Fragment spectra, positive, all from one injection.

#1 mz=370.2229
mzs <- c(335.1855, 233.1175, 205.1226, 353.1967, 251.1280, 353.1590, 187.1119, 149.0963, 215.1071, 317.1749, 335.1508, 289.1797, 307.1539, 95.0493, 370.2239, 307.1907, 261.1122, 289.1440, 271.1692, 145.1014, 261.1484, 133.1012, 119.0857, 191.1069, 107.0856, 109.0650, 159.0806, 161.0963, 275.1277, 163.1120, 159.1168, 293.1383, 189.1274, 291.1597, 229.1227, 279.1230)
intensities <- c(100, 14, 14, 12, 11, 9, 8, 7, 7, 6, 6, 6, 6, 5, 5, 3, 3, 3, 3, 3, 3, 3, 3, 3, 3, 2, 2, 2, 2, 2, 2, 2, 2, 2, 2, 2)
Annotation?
Likely formula C19H28O6 ([M+NH4]+, ion C19H32NO6+). Elutes at 7.4 min.
Fragment ions: 95.0493 C6H7O+; 149.0963 C10H13O+; 187.1119 C13H15O+; 205.1226 C13H17O2+; 251.1280 C14H19O4+; 289.1797 C18H25O3+; 307.1539 C17H23O5+; 317.1749 C19H25O4+; 335.1855 C19H27O5+; 353.1967 C19H29O6+; 370.2239 C19H32NO6+ precursor

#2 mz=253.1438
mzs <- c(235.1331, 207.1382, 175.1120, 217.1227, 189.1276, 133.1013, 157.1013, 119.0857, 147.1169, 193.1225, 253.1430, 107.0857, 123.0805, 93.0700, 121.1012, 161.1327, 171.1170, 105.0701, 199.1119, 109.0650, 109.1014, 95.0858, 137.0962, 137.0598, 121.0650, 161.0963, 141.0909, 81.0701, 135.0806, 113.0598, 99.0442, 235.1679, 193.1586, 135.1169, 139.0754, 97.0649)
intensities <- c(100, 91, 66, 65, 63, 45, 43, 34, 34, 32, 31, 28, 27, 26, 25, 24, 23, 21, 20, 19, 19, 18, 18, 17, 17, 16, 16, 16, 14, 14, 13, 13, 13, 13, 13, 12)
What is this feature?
Likely formula C14H20O4 ([M+H]+, ion C14H21O4+). Elutes at 7.5 min.
Fragment ions: 81.0701 C6H9+; 93.0700 C7H9+; 95.0858 C7H11+; 97.0649 C6H9O+; 99.0442 C5H7O2+; 105.0701 C8H9+; 107.0857 C8H11+; 109.0650 C7H9O+; 109.1014 C8H13+; 113.0598 C6H9O2+; 119.0857 C9H11+; 121.0650 C8H9O+; 121.1012 C9H13+; 123.0805 C8H11O+; 133.1013 C10H13+; 135.0806 C9H11O+; 135.1169 C10H15+; 137.0598 C8H9O2+; 137.0962 C9H13O+; 139.0754 C8H11O2+; 141.0909 C8H13O2+; 147.1169 C11H15+; 157.1013 C12H13+; 161.0963 C11H13O+; 161.1327 C12H17+; 171.1170 C13H15+; 175.1120 C12H15O+; 189.1276 C13H17O+; 193.1225 C12H17O2+; 199.1119 C14H15O+; 207.1382 C13H19O2+; 217.1227 C14H17O2+; 235.1331 C14H19O3+; 253.1430 C14H21O4+ precursor

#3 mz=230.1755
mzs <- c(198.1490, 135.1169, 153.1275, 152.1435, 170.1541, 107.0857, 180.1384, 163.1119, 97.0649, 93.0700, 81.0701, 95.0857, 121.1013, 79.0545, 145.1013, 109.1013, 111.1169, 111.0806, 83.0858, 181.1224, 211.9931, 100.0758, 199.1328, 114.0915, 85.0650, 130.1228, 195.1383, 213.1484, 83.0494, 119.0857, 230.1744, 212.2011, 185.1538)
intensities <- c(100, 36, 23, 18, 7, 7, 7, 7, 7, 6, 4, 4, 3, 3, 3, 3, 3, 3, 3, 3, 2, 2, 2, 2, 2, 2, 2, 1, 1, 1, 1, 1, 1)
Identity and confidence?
Likely formula C12H23NO3 ([M+H]+, ion C12H24NO3+). Class: Fatty Acyls. Elutes at 7.5 min.
Fragment ions: 81.0701 C6H9+; 93.0700 C7H9+; 95.0857 C7H11+; 97.0649 C6H9O+; 107.0857 C8H11+; 135.1169 C10H15+; 152.1435 C10H18N+; 153.1275 C10H17O+; 163.1119 C11H15O+; 170.1541 C10H20NO+; 180.1384 C11H18NO+; 198.1490 C11H20NO2+; 230.1744 C12H24NO3+ precursor

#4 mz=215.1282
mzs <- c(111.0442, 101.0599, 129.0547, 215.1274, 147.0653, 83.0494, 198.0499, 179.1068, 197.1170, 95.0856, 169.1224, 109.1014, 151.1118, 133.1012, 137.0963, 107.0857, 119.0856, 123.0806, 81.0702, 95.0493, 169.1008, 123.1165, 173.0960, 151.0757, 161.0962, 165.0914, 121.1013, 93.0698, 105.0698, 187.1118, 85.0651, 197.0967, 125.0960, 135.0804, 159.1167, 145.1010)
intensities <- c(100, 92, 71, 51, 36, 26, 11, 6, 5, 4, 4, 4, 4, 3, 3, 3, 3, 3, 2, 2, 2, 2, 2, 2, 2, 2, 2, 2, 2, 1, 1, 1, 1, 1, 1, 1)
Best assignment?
Ion formula C11H19O4+; adduct and structure open. Elutes at 7.5 min.
Fragment ions: 83.0494 C5H7O+; 95.0856 C7H11+; 101.0599 C5H9O2+; 111.0442 C6H7O2+; 129.0547 C6H9O3+; 147.0653 C6H11O4+; 169.1224 C10H17O2+; 179.1068 C11H15O2+; 197.1170 C11H17O3+; 215.1274 C11H19O4+ precursor

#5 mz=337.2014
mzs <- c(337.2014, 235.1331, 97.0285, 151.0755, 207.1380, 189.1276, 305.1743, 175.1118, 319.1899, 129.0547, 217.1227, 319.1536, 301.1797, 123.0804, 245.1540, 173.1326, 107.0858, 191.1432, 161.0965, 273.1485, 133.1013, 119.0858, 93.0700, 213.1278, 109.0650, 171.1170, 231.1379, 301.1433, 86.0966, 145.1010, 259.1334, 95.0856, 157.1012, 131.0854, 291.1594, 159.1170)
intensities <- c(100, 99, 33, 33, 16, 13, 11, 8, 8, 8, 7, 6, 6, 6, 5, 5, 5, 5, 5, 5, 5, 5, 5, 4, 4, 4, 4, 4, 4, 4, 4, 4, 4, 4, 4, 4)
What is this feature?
Ion formula C19H29O5+; adduct and structure open. Elutes at 7.5 min.
Fragment ions: 93.0700 C7H9+; 97.0285 C5H5O2+; 107.0858 C8H11+; 109.0650 C7H9O+; 119.0858 C9H11+; 123.0804 C8H11O+; 129.0547 C6H9O3+; 133.1013 C10H13+; 145.1010 C11H13+; 151.0755 C9H11O2+; 161.0965 C11H13O+; 171.1170 C13H15+; 173.1326 C13H17+; 175.1118 C12H15O+; 189.1276 C13H17O+; 191.1432 C13H19O+; 207.1380 C13H19O2+; 217.1227 C14H17O2+; 231.1379 C15H19O2+; 235.1331 C14H19O3+; 245.1540 C16H21O2+; 259.1334 C16H19O3+; 273.1485 C17H21O3+; 301.1797 C19H25O3+; 305.1743 C18H25O4+; 319.1899 C19H27O4+; 337.2014 C19H29O5+ precursor

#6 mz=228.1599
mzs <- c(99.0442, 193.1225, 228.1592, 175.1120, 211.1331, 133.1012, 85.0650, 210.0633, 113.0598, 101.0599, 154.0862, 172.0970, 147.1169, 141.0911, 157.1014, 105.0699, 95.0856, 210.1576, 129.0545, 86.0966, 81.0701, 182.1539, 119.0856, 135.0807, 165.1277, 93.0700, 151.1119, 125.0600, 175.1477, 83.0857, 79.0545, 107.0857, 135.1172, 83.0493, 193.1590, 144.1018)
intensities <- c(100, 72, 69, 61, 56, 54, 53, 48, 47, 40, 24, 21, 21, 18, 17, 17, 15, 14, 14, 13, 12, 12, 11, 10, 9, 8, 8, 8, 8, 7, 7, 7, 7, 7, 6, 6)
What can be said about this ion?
Ion formula C12H22NO3+; adduct and structure open. Elutes at 7.5 min.
Fragment ions: 79.0545 C6H7+; 81.0701 C6H9+; 83.0493 C5H7O+; 83.0857 C6H11+; 85.0650 C5H9O+; 93.0700 C7H9+; 95.0856 C7H11+; 99.0442 C5H7O2+; 101.0599 C5H9O2+; 105.0699 C8H9+; 107.0857 C8H11+; 113.0598 C6H9O2+; 119.0856 C9H11+; 125.0600 C7H9O2+; 129.0545 C6H9O3+; 133.1012 C10H13+; 135.0807 C9H11O+; 135.1172 C10H15+; 141.0911 C8H13O2+; 147.1169 C11H15+; 151.1119 C10H15O+; 154.0862 C8H12NO2+; 157.1014 C12H13+; 165.1277 C11H17O+; 172.0970 C8H14NO3+; 175.1120 C12H15O+; 182.1539 C11H20NO+; 193.1225 C12H17O2+; 211.1331 C12H19O3+; 228.1592 C12H22NO3+ precursor

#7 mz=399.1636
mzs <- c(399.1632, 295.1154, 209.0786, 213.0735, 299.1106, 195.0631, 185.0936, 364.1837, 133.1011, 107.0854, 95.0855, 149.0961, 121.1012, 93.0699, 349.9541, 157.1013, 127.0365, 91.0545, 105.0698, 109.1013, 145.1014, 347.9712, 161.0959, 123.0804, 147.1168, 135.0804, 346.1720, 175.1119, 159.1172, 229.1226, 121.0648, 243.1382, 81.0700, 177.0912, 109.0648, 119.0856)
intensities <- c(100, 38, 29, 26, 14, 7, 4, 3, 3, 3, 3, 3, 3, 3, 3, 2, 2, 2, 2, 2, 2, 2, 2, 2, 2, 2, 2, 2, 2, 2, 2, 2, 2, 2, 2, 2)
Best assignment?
Likely formula C17H28O9 ([M+Na]+, ion C17H28NaO9+). Class: Carboxylic acids and derivatives. Elutes at 7.5 min.
Ranked candidates for C17H28O9 [M+Na]+: COC(=O)CC(C)OC(=O)CC(C)OC(=O)CC(C)OC(=O)CC(C)O (in silico) 0.15; not listed 0.85
Fragment ions: 81.0700 C6H9+; 91.0545 C7H7+; 93.0699 C7H9+; 95.0855 C7H11+; 105.0698 C8H9+; 107.0854 C8H11+; 109.0648 C7H9O+; 109.1013 C8H13+; 119.0856 C9H11+; 121.0648 C8H9O+; 121.1012 C9H13+; 123.0804 C8H11O+; 127.0365 C4H8NaO3+; 133.1011 C10H13+; 135.0804 C9H11O+; 145.1014 C11H13+; 147.1168 C11H15+; 149.0961 C10H13O+; 157.1013 C12H13+; 159.1172 C12H15+; 161.0959 C11H13O+; 175.1119 C12H15O+; 177.0912 C11H13O2+; 185.0936 C11H14NaO+; 195.0631 C8H12NaO4+; 209.0786 C9H14NaO4+; 213.0735 C8H14NaO5+; 229.1226 C15H17O2+; 243.1382 C16H19O2+; 295.1154 C13H20NaO6+; 299.1106 C12H20NaO7+; 399.1632 C17H28NaO9+ precursor

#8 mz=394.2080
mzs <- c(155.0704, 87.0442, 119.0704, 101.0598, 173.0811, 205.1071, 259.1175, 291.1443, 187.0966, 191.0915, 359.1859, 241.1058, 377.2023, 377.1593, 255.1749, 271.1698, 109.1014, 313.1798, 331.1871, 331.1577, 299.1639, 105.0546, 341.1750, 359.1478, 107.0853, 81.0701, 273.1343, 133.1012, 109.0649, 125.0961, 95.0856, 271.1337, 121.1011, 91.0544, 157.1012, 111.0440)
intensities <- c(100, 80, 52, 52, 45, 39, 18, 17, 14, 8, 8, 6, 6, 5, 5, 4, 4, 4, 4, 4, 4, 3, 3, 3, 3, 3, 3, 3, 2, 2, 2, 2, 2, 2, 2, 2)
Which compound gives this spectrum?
Likely formula C17H28O9 ([M+NH4]+, ion C17H32NO9+). Class: Carboxylic acids and derivatives. Elutes at 7.5 min.
Fragment ions: 87.0442 C4H7O2+; 101.0598 C5H9O2+; 109.1014 C8H13+; 119.0704 C5H11O3+; 155.0704 C8H11O3+; 173.0811 C8H13O4+; 187.0966 C9H15O4+; 191.0915 C8H15O5+; 205.1071 C9H17O5+; 259.1175 C12H19O6+; 291.1443 C13H23O7+

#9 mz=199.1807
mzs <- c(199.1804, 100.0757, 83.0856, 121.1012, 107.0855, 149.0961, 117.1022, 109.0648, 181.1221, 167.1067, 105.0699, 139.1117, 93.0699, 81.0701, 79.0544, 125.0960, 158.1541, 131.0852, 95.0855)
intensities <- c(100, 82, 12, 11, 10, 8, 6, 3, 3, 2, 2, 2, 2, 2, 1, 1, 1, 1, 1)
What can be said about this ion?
Likely formula C11H22N2O ([M+H]+, ion C11H23N2O+). Elutes at 7.5 min.
Fragment ions: 83.0856 C6H11+; 100.0757 C5H10NO+; 107.0855 C8H11+; 117.1022 C5H13N2O+; 121.1012 C9H13+; 199.1804 C11H23N2O+ precursor

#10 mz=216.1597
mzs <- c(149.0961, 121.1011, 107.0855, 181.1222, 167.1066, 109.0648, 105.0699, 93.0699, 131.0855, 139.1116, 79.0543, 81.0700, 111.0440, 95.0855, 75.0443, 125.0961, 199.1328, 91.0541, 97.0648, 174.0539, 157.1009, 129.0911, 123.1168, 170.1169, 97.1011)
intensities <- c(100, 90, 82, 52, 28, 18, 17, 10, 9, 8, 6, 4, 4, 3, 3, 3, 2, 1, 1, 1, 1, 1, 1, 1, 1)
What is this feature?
Likely formula C11H18O3 ([M+NH4]+, ion C11H22NO3+). Elutes at 7.6 min.
Fragment ions: 79.0543 C6H7+; 81.0700 C6H9+; 93.0699 C7H9+; 105.0699 C8H9+; 107.0855 C8H11+; 109.0648 C7H9O+; 121.1011 C9H13+; 131.0855 C10H11+; 139.1116 C9H15O+; 149.0961 C10H13O+; 167.1066 C10H15O2+; 181.1222 C11H17O2+

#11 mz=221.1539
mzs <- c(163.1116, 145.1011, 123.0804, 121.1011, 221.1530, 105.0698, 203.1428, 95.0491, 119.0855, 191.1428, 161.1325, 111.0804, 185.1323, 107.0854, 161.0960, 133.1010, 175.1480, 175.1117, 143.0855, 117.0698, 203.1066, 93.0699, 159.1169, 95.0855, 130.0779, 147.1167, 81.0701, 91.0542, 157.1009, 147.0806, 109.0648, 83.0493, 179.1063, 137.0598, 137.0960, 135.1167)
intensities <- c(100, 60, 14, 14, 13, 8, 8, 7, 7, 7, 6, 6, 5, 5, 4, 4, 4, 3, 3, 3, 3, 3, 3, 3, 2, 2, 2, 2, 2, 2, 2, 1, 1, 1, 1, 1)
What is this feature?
Ion formula C14H21O2+; adduct and structure open. Elutes at 7.6 min.
Fragment ions: 95.0491 C6H7O+; 105.0698 C8H9+; 107.0854 C8H11+; 111.0804 C7H11O+; 119.0855 C9H11+; 121.1011 C9H13+; 123.0804 C8H11O+; 145.1011 C11H13+; 161.1325 C12H17+; 163.1116 C11H15O+; 185.1323 C14H17+; 191.1428 C13H19O+; 203.1428 C14H19O+; 221.1530 C14H21O2+ precursor

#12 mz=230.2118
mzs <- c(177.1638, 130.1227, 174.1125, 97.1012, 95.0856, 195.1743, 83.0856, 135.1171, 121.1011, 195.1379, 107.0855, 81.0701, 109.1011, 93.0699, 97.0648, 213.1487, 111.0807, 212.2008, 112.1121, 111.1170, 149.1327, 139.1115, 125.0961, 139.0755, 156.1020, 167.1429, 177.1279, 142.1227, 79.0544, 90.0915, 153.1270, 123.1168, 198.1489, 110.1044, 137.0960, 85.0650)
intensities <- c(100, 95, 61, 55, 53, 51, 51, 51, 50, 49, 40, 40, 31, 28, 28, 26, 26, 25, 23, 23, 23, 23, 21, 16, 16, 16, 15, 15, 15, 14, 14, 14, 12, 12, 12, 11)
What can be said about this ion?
Ion formula C13H28NO2+; adduct and structure open. Elutes at 7.6 min.
Fragment ions: 79.0544 C6H7+; 81.0701 C6H9+; 83.0856 C6H11+; 85.0650 C5H9O+; 93.0699 C7H9+; 95.0856 C7H11+; 97.0648 C6H9O+; 97.1012 C7H13+; 107.0855 C8H11+; 109.1011 C8H13+; 111.0807 C7H11O+; 111.1170 C8H15+; 121.1011 C9H13+; 123.1168 C9H15+; 125.0961 C8H13O+; 135.1171 C10H15+; 149.1327 C11H17+; 153.1270 C10H17O+; 167.1429 C11H19O+; 177.1638 C13H21+; 195.1743 C13H23O+; 212.2008 C13H26NO+

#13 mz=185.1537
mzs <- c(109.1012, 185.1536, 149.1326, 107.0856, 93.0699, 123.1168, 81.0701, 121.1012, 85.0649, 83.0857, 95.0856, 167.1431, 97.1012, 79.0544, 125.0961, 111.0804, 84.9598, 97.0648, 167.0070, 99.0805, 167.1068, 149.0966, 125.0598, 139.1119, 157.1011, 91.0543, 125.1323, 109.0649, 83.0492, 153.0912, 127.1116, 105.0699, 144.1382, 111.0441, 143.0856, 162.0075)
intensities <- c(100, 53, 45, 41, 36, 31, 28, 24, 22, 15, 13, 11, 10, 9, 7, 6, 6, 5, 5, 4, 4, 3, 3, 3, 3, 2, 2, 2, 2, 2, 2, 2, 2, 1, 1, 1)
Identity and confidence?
Likely formula C11H20O2 ([M+H]+, ion C11H21O2+). Elutes at 7.6 min.
Fragment ions: 79.0544 C6H7+; 81.0701 C6H9+; 83.0857 C6H11+; 85.0649 C5H9O+; 93.0699 C7H9+; 95.0856 C7H11+; 97.0648 C6H9O+; 97.1012 C7H13+; 107.0856 C8H11+; 109.1012 C8H13+; 111.0804 C7H11O+; 121.1012 C9H13+; 123.1168 C9H15+; 125.0961 C8H13O+; 149.1326 C11H17+; 167.1431 C11H19O+; 185.1536 C11H21O2+ precursor

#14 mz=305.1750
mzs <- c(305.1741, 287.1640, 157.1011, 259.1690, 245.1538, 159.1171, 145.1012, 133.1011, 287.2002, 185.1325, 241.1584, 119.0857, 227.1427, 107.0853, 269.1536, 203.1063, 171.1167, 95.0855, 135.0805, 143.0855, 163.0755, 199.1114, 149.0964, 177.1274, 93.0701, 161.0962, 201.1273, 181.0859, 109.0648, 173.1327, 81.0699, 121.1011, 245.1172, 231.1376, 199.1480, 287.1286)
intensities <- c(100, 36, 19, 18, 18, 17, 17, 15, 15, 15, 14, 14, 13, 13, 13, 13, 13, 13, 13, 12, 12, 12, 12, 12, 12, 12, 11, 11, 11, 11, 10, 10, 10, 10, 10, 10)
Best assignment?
Ion formula C18H25O4+; adduct and structure open. Elutes at 7.6 min.
Fragment ions: 81.0699 C6H9+; 93.0701 C7H9+; 95.0855 C7H11+; 107.0853 C8H11+; 109.0648 C7H9O+; 119.0857 C9H11+; 121.1011 C9H13+; 133.1011 C10H13+; 135.0805 C9H11O+; 143.0855 C11H11+; 145.1012 C11H13+; 149.0964 C10H13O+; 157.1011 C12H13+; 159.1171 C12H15+; 161.0962 C11H13O+; 163.0755 C10H11O2+; 171.1167 C13H15+; 173.1327 C13H17+; 177.1274 C12H17O+; 181.0859 C10H13O3+; 185.1325 C14H17+; 199.1114 C14H15O+; 199.1480 C15H19+; 201.1273 C14H17O+; 203.1063 C13H15O2+; 227.1427 C16H19O+; 231.1376 C15H19O2+; 241.1584 C17H21O+; 245.1172 C15H17O3+; 245.1538 C16H21O2+; 259.1690 C17H23O2+; 269.1536 C18H21O2+; 287.1640 C18H23O3+; 305.1741 C18H25O4+ precursor

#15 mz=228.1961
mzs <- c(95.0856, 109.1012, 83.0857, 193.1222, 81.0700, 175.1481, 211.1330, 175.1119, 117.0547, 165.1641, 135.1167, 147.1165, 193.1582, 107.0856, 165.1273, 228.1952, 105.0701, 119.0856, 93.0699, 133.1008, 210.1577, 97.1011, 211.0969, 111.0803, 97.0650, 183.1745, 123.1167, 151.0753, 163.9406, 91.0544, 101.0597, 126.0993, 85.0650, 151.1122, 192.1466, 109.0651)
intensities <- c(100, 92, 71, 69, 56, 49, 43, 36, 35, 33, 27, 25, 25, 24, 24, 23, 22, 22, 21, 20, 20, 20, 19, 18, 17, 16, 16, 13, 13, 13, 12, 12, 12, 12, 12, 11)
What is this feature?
Ion formula C13H26NO2+; adduct and structure open. Elutes at 7.7 min.
Fragment ions: 81.0700 C6H9+; 83.0857 C6H11+; 85.0650 C5H9O+; 91.0544 C7H7+; 93.0699 C7H9+; 95.0856 C7H11+; 97.0650 C6H9O+; 97.1011 C7H13+; 101.0597 C5H9O2+; 105.0701 C8H9+; 107.0856 C8H11+; 109.0651 C7H9O+; 109.1012 C8H13+; 111.0803 C7H11O+; 119.0856 C9H11+; 123.1167 C9H15+; 133.1008 C10H13+; 135.1167 C10H15+; 147.1165 C11H15+; 151.1122 C10H15O+; 165.1273 C11H17O+; 165.1641 C12H21+; 175.1481 C13H19+; 183.1745 C12H23O+; 193.1582 C13H21O+; 228.1952 C13H26NO2+ precursor

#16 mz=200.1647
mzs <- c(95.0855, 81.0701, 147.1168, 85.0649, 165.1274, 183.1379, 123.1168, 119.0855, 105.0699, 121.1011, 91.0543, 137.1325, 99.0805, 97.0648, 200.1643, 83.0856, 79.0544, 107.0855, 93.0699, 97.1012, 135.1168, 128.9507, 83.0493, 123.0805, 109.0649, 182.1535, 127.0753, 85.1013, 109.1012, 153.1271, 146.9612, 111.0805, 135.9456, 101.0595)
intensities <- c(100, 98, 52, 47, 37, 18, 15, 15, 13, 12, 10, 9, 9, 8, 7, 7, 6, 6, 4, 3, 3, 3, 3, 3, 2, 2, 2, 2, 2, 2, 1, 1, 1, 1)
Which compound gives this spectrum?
Ion formula C11H22NO2+; adduct and structure open. Elutes at 7.7 min.
Fragment ions: 79.0544 C6H7+; 81.0701 C6H9+; 83.0856 C6H11+; 85.0649 C5H9O+; 91.0543 C7H7+; 95.0855 C7H11+; 97.0648 C6H9O+; 99.0805 C6H11O+; 105.0699 C8H9+; 107.0855 C8H11+; 119.0855 C9H11+; 121.1011 C9H13+; 123.1168 C9H15+; 137.1325 C10H17+; 147.1168 C11H15+; 165.1274 C11H17O+; 183.1379 C11H19O2+; 200.1643 C11H22NO2+ precursor

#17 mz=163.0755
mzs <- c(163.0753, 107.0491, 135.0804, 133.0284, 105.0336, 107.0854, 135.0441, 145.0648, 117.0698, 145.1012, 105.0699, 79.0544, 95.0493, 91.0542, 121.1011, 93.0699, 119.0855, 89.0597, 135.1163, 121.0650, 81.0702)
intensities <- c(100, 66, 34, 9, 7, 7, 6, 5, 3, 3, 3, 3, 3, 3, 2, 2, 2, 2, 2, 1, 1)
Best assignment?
Ion formula C10H11O2+; adduct and structure open. Elutes at 7.7 min.
Fragment ions: 79.0544 C6H7+; 91.0542 C7H7+; 95.0493 C6H7O+; 105.0336 C7H5O+; 105.0699 C8H9+; 107.0491 C7H7O+; 107.0854 C8H11+; 117.0698 C9H9+; 133.0284 C8H5O2+; 135.0441 C8H7O2+; 135.0804 C9H11O+; 145.0648 C10H9O+; 163.0753 C10H11O2+ precursor

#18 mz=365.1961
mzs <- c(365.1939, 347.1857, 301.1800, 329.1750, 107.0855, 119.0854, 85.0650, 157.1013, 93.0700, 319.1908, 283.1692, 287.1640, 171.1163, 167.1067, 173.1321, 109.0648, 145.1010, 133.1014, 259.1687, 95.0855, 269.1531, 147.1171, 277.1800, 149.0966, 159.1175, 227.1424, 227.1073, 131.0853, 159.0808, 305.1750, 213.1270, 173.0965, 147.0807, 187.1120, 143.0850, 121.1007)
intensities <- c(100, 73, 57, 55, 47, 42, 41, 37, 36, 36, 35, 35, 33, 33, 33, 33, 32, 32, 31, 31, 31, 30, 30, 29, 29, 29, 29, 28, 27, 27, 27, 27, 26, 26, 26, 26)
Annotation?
Likely formula C20H28O6 ([M+H]+, ion C20H29O6+). Elutes at 7.7 min.
Fragment ions: 85.0650 C5H9O+; 93.0700 C7H9+; 95.0855 C7H11+; 107.0855 C8H11+; 109.0648 C7H9O+; 119.0854 C9H11+; 121.1007 C9H13+; 131.0853 C10H11+; 133.1014 C10H13+; 143.0850 C11H11+; 145.1010 C11H13+; 147.0807 C10H11O+; 147.1171 C11H15+; 149.0966 C10H13O+; 157.1013 C12H13+; 159.0808 C11H11O+; 159.1175 C12H15+; 167.1067 C10H15O2+; 171.1163 C13H15+; 173.0965 C12H13O+; 173.1321 C13H17+; 187.1120 C13H15O+; 213.1270 C15H17O+; 227.1424 C16H19O+; 259.1687 C17H23O2+; 269.1531 C18H21O2+; 277.1800 C17H25O3+; 283.1692 C19H23O2+; 287.1640 C18H23O3+; 301.1800 C19H25O3+; 305.1750 C18H25O4+; 319.1908 C19H27O4+; 329.1750 C20H25O4+; 347.1857 C20H27O5+; 365.1939 C20H29O6+ precursor

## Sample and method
Source given for the study: environmental samples
Acquired on: Q Exactive
Preparation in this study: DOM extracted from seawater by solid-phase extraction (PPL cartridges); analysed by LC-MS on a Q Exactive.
Material: coral reef seawater dissolved organic matter
Setting: coral reef
Extract: solid-phase extraction (PPL)
Method: Q Exactive LC-MS
Study: DOM - Curacao Coral Reef
Tags: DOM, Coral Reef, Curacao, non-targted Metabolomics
